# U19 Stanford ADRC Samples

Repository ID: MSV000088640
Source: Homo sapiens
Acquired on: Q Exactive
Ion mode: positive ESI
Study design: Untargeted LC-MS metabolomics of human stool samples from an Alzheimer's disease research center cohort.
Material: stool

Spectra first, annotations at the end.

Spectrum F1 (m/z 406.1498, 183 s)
{283.0967, 100%} C17H15O4+;{371.1127, 84%} C20H19O7+ (loss of H2O + NH3);{325.1073, 77%} C19H17O5+ (loss of CH7NO3);{297.1124, 31%} C18H17O4+;{343.1178, 30%} C19H19O6+ (loss of CH5NO2);{84.0809, 28%};{86.0965, 28%};{96.0444, 26%};{372.1156, 23%};{214.1074, 20%} C10H16NO4+;{284.1009, 17%};{81.0337, 17%} C5H5O+;{353.1022, 17%} C20H17O6+ (loss of 2 H2O + NH3);{326.1101, 13%};{311.0919, 13%} C18H15O5+ (loss of C2H9NO3);{266.1028, 13%} C13H16NO5+;{132.1022, 12%};{109.0651, 11%} C7H9O+;{315.1229, 10%} C18H19O5+ (loss of C2H5NO3);{263.1756, 10%};{89.0598, 10%} C4H9O2+;{180.1021, 10%} C10H14NO2+.
Spectrum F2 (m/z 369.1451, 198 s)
{188.0710, 100%} C11H10NO2+;{159.0918, 41%} C10H11N2+;{205.0975, 32%} C11H13N2O2+;{123.0444, 24%} C7H7O2+;{146.0604, 15%} C9H8NO+;{323.1396, 13%} C19H19N2O3+ (loss of CH2O2);{189.0742, 13%};{130.0656, 5%} C9H8N+;{160.0952, 5%};{187.0869, 4%} C11H11N2O+;{182.1181, 4%};{369.1481, 4%} precursor;{165.0551, 4%} C9H9O3+;{125.0600, 3%};{137.0602, 3%} C8H9O2+;{132.0811, 3%} C9H10N+;{151.0758, 3%};{124.0759, 3%};{81.0337, 3%};{86.0965, 3%};{194.1180, 3%};{206.1009, 3%}.
Spectrum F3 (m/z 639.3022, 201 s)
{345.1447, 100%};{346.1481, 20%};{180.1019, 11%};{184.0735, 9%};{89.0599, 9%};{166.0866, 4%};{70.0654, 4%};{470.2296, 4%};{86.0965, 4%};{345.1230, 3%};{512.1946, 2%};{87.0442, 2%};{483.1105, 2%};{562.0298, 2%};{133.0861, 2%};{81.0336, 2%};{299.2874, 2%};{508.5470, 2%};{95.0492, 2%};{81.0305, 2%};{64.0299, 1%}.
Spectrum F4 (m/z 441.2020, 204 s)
{177.0549, 100%} C10H9O3+ feruloyl acylium;{265.1548, 28%} C14H21N2O3+ from *NCCCCNC(=O)C=Cc1ccc(O)c(OC)c1;{145.0287, 21%} C9H5O2+;{178.0583, 10%};{266.1585, 5%};{248.1284, 4%} C14H18NO3+ from *CCCCNC(=O)C=Cc1ccc(O)c(OC)c1;{72.0811, 2%};{146.0321, 2%};{291.1341, 2%} C15H19N2O4+ from *C(=O)NCCCCNC(=O)C=Cc1ccc(O)c(OC)c1;{89.1074, 2%};{117.0337, 1%} C8H5O+;{441.2028, 1%} precursor.
Spectrum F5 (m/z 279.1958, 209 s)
{109.0650, 100%} C7H9O+;{99.0440, 33%} C5H7O2+;{122.0967, 29%};{93.0700, 27%} C7H9+;{125.0964, 24%} C8H13O+;{105.0701, 24%} C8H9+;{81.0701, 23%} C6H9+;{155.1069, 21%} C9H15O2+;{175.1123, 21%} C12H15O+;{127.1121, 21%} C8H15O+;{71.0495, 21%} C4H7O+;{107.0856, 20%} C8H11+;{261.1125, 19%};{97.0649, 19%} C6H9O+;{149.0235, 18%};{123.0806, 17%} C8H11O+;{95.0856, 17%} C7H11+;{135.0806, 16%} C9H11O+;{135.1171, 16%} C10H15+;{175.1485, 16%} C13H19+;{261.1854, 14%} C17H25O2+ (loss of H2O);{199.0969, 14%}.
Spectrum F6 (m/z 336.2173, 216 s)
{85.0285, 100%} C4H5O2+;{336.2170, 40%} precursor;{147.1171, 23%} C11H15+;{277.1432, 13%} C16H21O4+ (loss of C3H9N);{60.0812, 10%} C3H10N+;{105.0700, 8%} C8H9+;{175.1120, 8%} C12H15O+;{119.0857, 7%} C9H11+;{95.0856, 7%} C7H11+;{176.0706, 6%} C10H10NO2+;{107.0856, 6%} C8H11+;{109.0651, 5%} C7H9O+;{93.0699, 5%} C7H9+;{157.0497, 5%} C7H9O4+;{86.0319, 5%};{55.0547, 5%} C4H7+;{79.0545, 5%} C6H7+;{121.1014, 4%} C9H13+;{83.0857, 4%} C6H11+;{95.0493, 4%} C6H7O+;{125.0965, 4%} C8H13O+;{133.0650, 4%} C9H9O+.
Spectrum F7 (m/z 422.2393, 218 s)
{227.1278, 100%} C12H19O4+;{245.1384, 83%} C12H21O5+;{213.1123, 78%} C11H17O4+;{217.1072, 74%} C10H17O5+;{387.2014, 60%} C19H31O8+ (loss of H2O + NH3);{143.0705, 48%} C7H11O3+;{116.0708, 40%};{189.1126, 39%} C9H17O4+;{125.0964, 35%} C8H13O+;{231.1227, 32%} C11H19O5+;{83.0856, 29%} C6H11+;{193.0975, 29%};{97.1013, 23%} C7H13+;{175.0969, 22%} C8H15O4+;{111.0806, 21%} C7H11O+;{69.0702, 21%} C5H9+;{199.0970, 18%} C10H15O4+;{125.0601, 17%} C7H9O2+;{157.0859, 17%} C8H13O3+;{171.1021, 17%} C9H15O3+;{228.1314, 15%};{161.0808, 13%} C7H13O4+.
Spectrum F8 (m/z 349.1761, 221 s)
{285.1235, 100%} C16H17N2O3+ (loss of C2H8O2);{257.1286, 56%} C15H17N2O2+ (loss of C3H8O3);{317.1497, 39%} C17H21N2O4+ (loss of CH4O);{286.1271, 18%};{243.1128, 11%} C14H15N2O2+;{258.1322, 10%};{125.0963, 9%} C8H13O+;{318.1528, 7%};{229.1337, 5%} C14H17N2O+;{107.0857, 4%} C8H11+;{332.2217, 3%};{86.0965, 3%};{143.1069, 3%};{180.1020, 2%};{138.0916, 2%};{81.0700, 2%};{148.0394, 2%};{287.1295, 2%};{183.1021, 2%};{212.1071, 2%};{191.1179, 2%};{109.1012, 2%}.
Spectrum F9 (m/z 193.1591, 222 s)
{135.1171, 100%} C10H15+ (loss of C3H6O);{135.0443, 43%};{175.1484, 33%} C13H19+ (loss of H2O);{133.1015, 31%} C10H13+ (loss of C3H8O);{107.0857, 28%} C8H11+ (loss of C5H10O);{119.0857, 17%} C9H11+ (loss of C4H10O);{193.1590, 13%} precursor;{89.0598, 13%};{58.0656, 13%};{93.0700, 11%} C7H9+;{136.1203, 10%};{137.0966, 10%} C9H13O+ (loss of C4H8);{105.0701, 8%} C8H9+ (loss of C5H12O);{81.0701, 7%} C6H9+;{95.0857, 6%} C7H11+ (loss of C6H10O);{123.1171, 6%} C9H15+ (loss of C4H6O);{121.1015, 6%} C9H13+ (loss of C4H8O);{130.0171, 6%};{147.1169, 6%} C11H15+ (loss of C2H6O);{135.0807, 5%} C9H11O+ (loss of C4H10);{86.0966, 5%};{126.1279, 5%}.
Spectrum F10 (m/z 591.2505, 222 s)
{456.2182, 100%};{266.0977, 75%};{343.1653, 50%} C19H23N2O4+;{308.1446, 31%};{457.2215, 28%};{292.1133, 23%};{267.1011, 14%};{396.1606, 13%};{344.1688, 13%};{108.0445, 11%} C6H6NO+;{438.2069, 10%};{265.0899, 8%};{310.1601, 7%};{309.1480, 7%};{378.1504, 6%};{482.1977, 6%};{254.0976, 4%};{293.1176, 4%};{334.1598, 4%};{397.1641, 3%};{439.2111, 3%};{467.2395, 3%}.
Spectrum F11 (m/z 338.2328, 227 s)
{85.0285, 100%} C4H5O2+;{338.2327, 54%} precursor;{279.1593, 20%} C16H23O4+ (loss of C3H9N);{149.1326, 14%} C11H17+;{60.0812, 9%} C3H10N+;{79.0544, 8%} C6H7+;{93.0700, 7%} C7H9+;{167.0703, 6%} C9H11O3+;{107.0856, 6%} C8H11+;{86.0319, 5%};{195.1385, 4%};{280.1623, 4%};{177.1277, 3%};{121.1014, 3%};{144.1023, 3%};{81.0700, 3%};{67.0546, 3%};{71.0858, 3%};{109.1014, 3%};{150.1362, 2%};{157.0497, 2%};{95.0857, 2%}.
Spectrum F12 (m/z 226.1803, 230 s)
{226.1804, 100%} precursor;{180.1750, 78%} C12H22N+ (loss of CH2O2);{90.9767, 42%};{81.0701, 42%} C6H9+;{163.1482, 42%} C12H19+ (loss of CH5NO2);{135.1000, 42%};{107.0857, 41%} C8H11+;{83.0857, 39%} C6H11+;{95.0857, 39%} C7H11+;{209.1541, 38%} C13H21O2+ (loss of NH3);{121.1014, 36%} C9H13+;{109.1014, 32%} C8H13+;{144.1103, 32%};{97.1013, 27%} C7H13+;{69.0702, 25%} C5H9+;{134.0969, 24%};{126.0996, 24%};{208.1699, 24%} C13H22NO+ (loss of H2O);{149.1327, 23%} C11H17+ (loss of C2H7NO2);{125.0964, 22%} C8H13O+;{93.0700, 21%} C7H9+;{97.0649, 19%} C6H9O+.
Spectrum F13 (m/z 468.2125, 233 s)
{468.2130, 100%} precursor;{408.1917, 55%} C23H26N3O4+ (loss of C2H4O2);{287.1390, 39%} C16H19N2O3+;{415.3211, 36%};{343.1285, 30%} C18H19N2O5+;{271.1076, 29%} C15H15N2O3+;{299.1392, 27%} C17H19N2O3+;{109.1015, 24%} C8H13+;{81.0701, 22%} C6H9+;{91.8912, 22%};{409.1962, 18%};{95.0857, 18%} C7H11+;{397.3110, 17%};{288.1446, 14%};{119.0861, 14%} C9H11+;{287.2012, 13%} C19H27O2+;{433.3311, 13%};{145.1016, 12%} C11H13+;{273.1245, 11%} C15H17N2O3+;{227.1181, 11%} C14H15N2O+;{272.1153, 11%} C15H16N2O3+•;{116.0710, 11%} C5H10NO2+.
Spectrum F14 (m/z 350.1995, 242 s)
{126.0222, 100%} C2H8NO3S+;{95.0856, 22%} C7H11+;{109.1014, 15%} C8H13+;{81.0701, 12%} C6H9+;{67.0546, 10%} C5H7+;{123.1171, 7%} C9H15+;{332.1890, 7%};{107.0858, 6%} C8H11+;{133.1016, 6%};{97.1014, 6%} C7H13+;{121.1017, 5%} C9H13+;{350.1997, 5%} precursor;{165.1640, 4%};{90.9768, 4%};{189.1639, 4%};{83.0857, 4%} C6H11+;{125.0966, 4%} C8H13O+;{99.0440, 4%} C5H7O2+;{135.1171, 4%} C10H15+;{108.0116, 3%} C2H6NO2S+;{105.0700, 3%};{123.0805, 3%} C8H11O+.
Spectrum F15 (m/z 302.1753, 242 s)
{302.1753, 100%} precursor;{123.0443, 28%} C7H7O2+;{112.0759, 23%} C6H10NO+;{86.0966, 21%} C5H12N+;{243.1494, 13%};{179.1308, 9%} C11H17NO+•;{180.1022, 7%} C10H14NO2+;{84.0809, 4%} C5H10N+;{149.0600, 3%} C9H9O2+;{189.0913, 3%} C12H13O2+;{138.0916, 3%} C8H12NO+;{69.0702, 3%} C5H9+;{217.0860, 3%} C13H13O3+ (loss of C5H11N);{180.1391, 3%} C11H18NO+;{124.0760, 3%} C7H10NO+;{175.0757, 2%} C11H11O2+;{166.0865, 2%} C9H12NO2+;{164.1070, 2%} C10H14NO+;{199.0757, 2%} C13H11O2+;{171.0807, 2%} C12H11O+;{124.0476, 2%};{181.0648, 2%}.
Spectrum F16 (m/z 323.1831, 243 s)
{323.1831, 100%} precursor;{95.0856, 3%} C7H11+;{306.2067, 3%};{134.0966, 3%};{99.0443, 2%} C5H7O2+;{199.1697, 2%} C12H23O2+;{107.0856, 2%} C8H11+;{109.0650, 2%} C7H9O+;{192.1389, 2%};{125.0963, 2%} C8H13O+;{137.0966, 1%} C9H13O+;{146.0950, 1%};{123.0809, 1%} C8H11O+;{109.1013, 1%} C8H13+;{189.1273, 1%} C13H17O+;{193.8970, 1%};{271.1325, 1%};{97.0648, 1%} C6H9O+;{178.9555, 1%};{100.0492, 1%};{250.1812, 1%};{207.1382, 1%} C13H19O2+.
Spectrum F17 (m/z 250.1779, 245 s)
{250.1780, 100%} precursor;{95.0856, 15%} C7H11+;{59.0497, 12%} C3H7O+;{107.0856, 10%} C8H11+;{81.0701, 10%} C6H9+;{109.1014, 9%} C8H13+;{145.1013, 7%} C11H13+;{109.0649, 6%} C7H9O+;{121.1013, 5%} C9H13+;{69.0702, 5%} C5H9+;{119.0858, 5%} C9H11+;{123.0808, 5%} C8H11O+;{91.8912, 5%};{67.0546, 4%} C5H7+;{105.1204, 4%};{234.1492, 4%};{191.1792, 4%};{167.0705, 4%};{99.0442, 4%} C5H7O2+;{98.1114, 4%};{188.8072, 4%};{91.0226, 4%}.
Spectrum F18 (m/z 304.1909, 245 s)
{86.0966, 100%} C5H12N+;{304.1910, 47%} precursor;{180.1022, 42%} C10H14NO2+;{123.0443, 33%} C7H7O2+;{201.0914, 17%} C13H13O2+;{112.0759, 16%} C6H10NO+;{243.1495, 15%};{182.1542, 13%} C11H20NO+;{181.1056, 9%};{124.0762, 8%} C7H10NO+;{87.1000, 7%};{69.0702, 7%} C5H9+;{84.0809, 6%} C5H10N+;{219.1019, 6%} C13H15O3+ (loss of C5H11N);{183.0807, 6%};{81.0701, 5%} C6H9+;{97.0649, 5%} C6H9O+;{95.0493, 4%} C6H7O+;{240.1962, 4%};{173.0963, 4%} C12H13O+;{95.0857, 4%} C7H11+;{166.0867, 4%}.
Spectrum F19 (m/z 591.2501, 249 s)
{266.0977, 100%};{456.2182, 97%};{440.2233, 41%};{308.1446, 40%};{250.1029, 36%} C17H13FN+;{292.1133, 32%};{457.2217, 26%};{343.1654, 23%};{482.1974, 21%};{292.1495, 19%} C20H19FN+;{396.1608, 18%};{267.1011, 17%};{136.0397, 13%};{438.2077, 12%};{276.1185, 12%} C19H15FN+;{441.2267, 12%};{265.0899, 10%};{466.2026, 10%};{378.1503, 10%};{108.0445, 9%} C6H6NO+;{483.2008, 8%};{309.1483, 7%}.
Spectrum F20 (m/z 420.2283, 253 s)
{295.1443, 100%} C18H19N2O2+;{166.0865, 59%} C9H12NO2+;{130.0655, 28%} C9H8N+;{296.1476, 21%};{180.1022, 20%} C10H14NO2+;{291.1705, 13%} C16H23N2O3+;{303.1705, 7%} C17H23N2O3+;{167.0898, 5%};{124.0759, 2%};{164.0708, 2%};{292.1738, 2%};{131.0690, 2%};{181.1054, 2%};{297.1503, 1%};{304.1746, 1%};{280.1209, 1%};{277.1338, 1%}.
Spectrum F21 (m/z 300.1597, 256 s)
{112.0758, 100%} C6H10NO+;{215.0706, 54%} C13H11O3+ (loss of C5H11N);{169.0649, 40%} C12H9O+;{300.1596, 27%} precursor;{69.0703, 26%} C5H9+;{86.0965, 19%} C5H12N+;{197.0602, 17%} C13H9O2+;{95.0856, 13%} C7H11+;{141.0702, 12%} C11H9+;{187.1488, 11%} C14H19+;{84.0809, 11%} C5H10N+;{187.0757, 10%} C12H11O2+;{164.1071, 10%} C10H14NO+;{121.1013, 9%} C9H13+;{159.1170, 9%} C12H15+;{81.0700, 9%} C6H9+;{173.0603, 9%} C11H9O2+;{216.0741, 8%};{170.0682, 7%};{89.0599, 7%};{93.0700, 7%} C7H9+;{133.1015, 7%} C10H13+.
Spectrum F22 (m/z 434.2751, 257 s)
{227.1279, 100%} C12H19O4+;{144.0811, 78%};{229.1437, 63%} C12H21O4+;{245.1384, 60%} C12H21O5+;{109.1014, 53%} C8H13+;{125.0964, 51%} C8H13O+;{399.2374, 43%} C21H35O7+ (loss of H2O + NH3);{189.1126, 37%} C9H17O4+;{97.1013, 30%} C7H13+;{166.0866, 20%} C9H12NO2+;{67.0547, 20%} C5H7+;{309.1599, 17%};{173.1174, 16%} C9H17O3+;{107.0857, 15%} C8H11+;{400.2418, 15%};{83.0858, 14%} C6H11+;{81.0701, 14%} C6H9+;{171.1019, 14%} C9H15O3+;{228.1312, 13%};{95.0856, 12%} C7H11+;{119.0859, 10%} C9H11+;{155.1066, 10%} C9H15O2+.
Spectrum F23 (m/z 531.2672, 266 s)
{396.2337, 100%};{397.2369, 20%};{336.1757, 15%};{250.1028, 15%} C17H13FN+;{238.1029, 15%} C16H13FN+;{99.0805, 13%} C6H11O+;{89.0598, 13%};{318.1656, 11%} C22H21FN+;{396.1963, 11%};{292.1499, 9%} C20H19FN+;{91.8906, 7%};{91.8933, 6%};{280.1504, 6%} C19H19FN+;{412.1927, 6%};{133.0862, 6%};{57.0340, 6%} C3H5O+;{319.1687, 5%};{378.2225, 5%};{251.1054, 5%};{108.0445, 5%} C6H6NO+;{437.2486, 5%};{354.1501, 5%}.
Spectrum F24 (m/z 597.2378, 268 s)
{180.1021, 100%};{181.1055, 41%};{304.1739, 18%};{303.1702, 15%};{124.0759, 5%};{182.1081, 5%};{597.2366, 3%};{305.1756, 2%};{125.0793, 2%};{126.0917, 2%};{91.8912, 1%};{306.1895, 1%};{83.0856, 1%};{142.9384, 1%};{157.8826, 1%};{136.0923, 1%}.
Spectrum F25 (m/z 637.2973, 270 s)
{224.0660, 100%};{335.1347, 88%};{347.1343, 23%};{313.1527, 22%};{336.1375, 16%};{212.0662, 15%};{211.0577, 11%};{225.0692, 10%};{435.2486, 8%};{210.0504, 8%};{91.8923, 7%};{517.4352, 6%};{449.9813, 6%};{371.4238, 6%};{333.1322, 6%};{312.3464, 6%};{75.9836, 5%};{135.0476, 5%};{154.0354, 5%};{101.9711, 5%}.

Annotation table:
F1 (406.1498): Composition C20H24NO8+; not identified further.
F2 (369.1451): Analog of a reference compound (O=C(CCc1ccccc1)NC(Cc1c[nH]c2ccccc12)C(=O)O); mass difference +31.9898, +O2. (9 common, 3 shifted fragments) Ion C20H21N2O5+, neutral C20H20N2O5. The formula is firmer than the structure.
F3 (639.3022): No confident match or formula.
F4 (441.2020): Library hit: Diferuloyl putrescine; C24H28N2O6; [M+H]+; COc1cc(C=CC(=O)NCCCCNC(=O)C=Cc2ccc(O)c(OC)c2)ccc1O. Belongs to Phenols.
F5 (279.1958): Composition C17H27O3+; not identified further.
F6 (336.2173): Composition C19H30NO4+; not identified further. Likely class: Fatty Acyls.
F7 (422.2393): Composition C19H36NO9+; not identified further. Likely class: Glycerolipids.
F8 (349.1761): Ion C18H25N2O5+, likely [M+H]+ of C18H24N2O5; structure open. Confidence 0.92.
F9 (193.1591): Composition C13H21O+; not identified further. Likely class: Prenol lipids. Confidence 1.00.
Possible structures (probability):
- Ionone, CC(=O)C=CC1C(C)=CCCC1(C)C as [M+H]+ (0.15)
- 4-(6,6-dimethyl-2-bicyclo[3.1.1]hept-2-enyl)butan-2-one, CC(=O)CCC1=CCC2CC1C2(C)C as [M+H]+ (0.03)
- C=C1CCC(O)C(C)(C)C1CCC(C)=O as [M+H-H2O]+ (0.03)
- not listed (0.79)
F10 (591.2505): Ion C33H36FN2O7+, likely [M+H]+ of C33H35FN2O7; structure open. Likely class: Pyrroles.
F11 (338.2328): Level 3: CAR 12:3 | C19H31NO4 | [M+H]+. Double-bond position and branching are not determined.
F12 (226.1803): Composition C13H24NO2+; not identified further. Confidence 0.99.
F13 (468.2125): Ion C25H30N3O6+, likely [M+H]+ of C25H29N3O6; structure open. Likely class: Tetrapyrroles and derivatives. Confidence 0.94.
F14 (350.1995): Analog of FA 15:1 amide of taurine; mass difference +1.9793, +O -CH2. 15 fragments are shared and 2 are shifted. Ion C16H32NO5S+, neutral C16H31NO5S. The link is tentative.
F15 (302.1753): Ion C18H24NO3+, likely [M+H]+ of C18H23NO3; structure open.
Possible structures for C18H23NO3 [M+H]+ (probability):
- O=C(C=CC=CCCc1ccc(O)c(O)c1)N1CCCCC1 (in silico) (0.22)
- not listed (0.78)
F16 (323.1831): Ion C16H28NaO5+, likely [M+Na]+ of C16H28O5; structure open. This ion alone may not settle the call.
F17 (250.1779): Composition C13H25NNaO2+; not identified further. This ion alone may not settle the call. Confidence 0.96.
F18 (304.1909): Composition C18H26NO3+; not identified further.
F19 (591.2501): Ion C33H36FN2O7+, likely [M+H]+ of C33H35FN2O7; structure open. Likely class: Pyrroles. Confidence 0.99.
F20 (420.2283): Best ion formula, uncertain: C25H30N3O3+.
F21 (300.1597): Ion C18H22NO3+, likely [M+H]+ of C18H21NO3; structure open. Confidence 0.97.
Possible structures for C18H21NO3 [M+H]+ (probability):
- O=C(C=CC=CC=Cc1ccc(O)c(O)c1)N1CCCCC1 (0.45)
- O=C(CC=CC=Cc1ccc2c(c1)OCO2)N1CCCCC1 (0.09)
- not listed (0.46)
F22 (434.2751): Composition C21H40NO8+; not identified further.
F23 (531.2672): Ion C32H36FN2O4+, likely [M+H]+ of C32H35FN2O4; structure open. Likely class: Pyrroles. Confidence 0.93.
Possible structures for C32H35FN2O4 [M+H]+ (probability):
- CC(O)CC(O)CCn1c(-c2ccc(F)cc2)c(-c2ccccc2)c(C(=O)Nc2ccc(O)cc2)c1C(C)C (in silico) (0.13)
- CC(O)CC(O)CCn1c(-c2ccc(F)cc2)c(-c2ccccc2)c(C(=O)Nc2ccccc2O)c1C(C)C (in silico) (0.05)
- not listed (0.82)
F24 (597.2378): No confident match or formula.
F25 (637.2973): Not annotated.
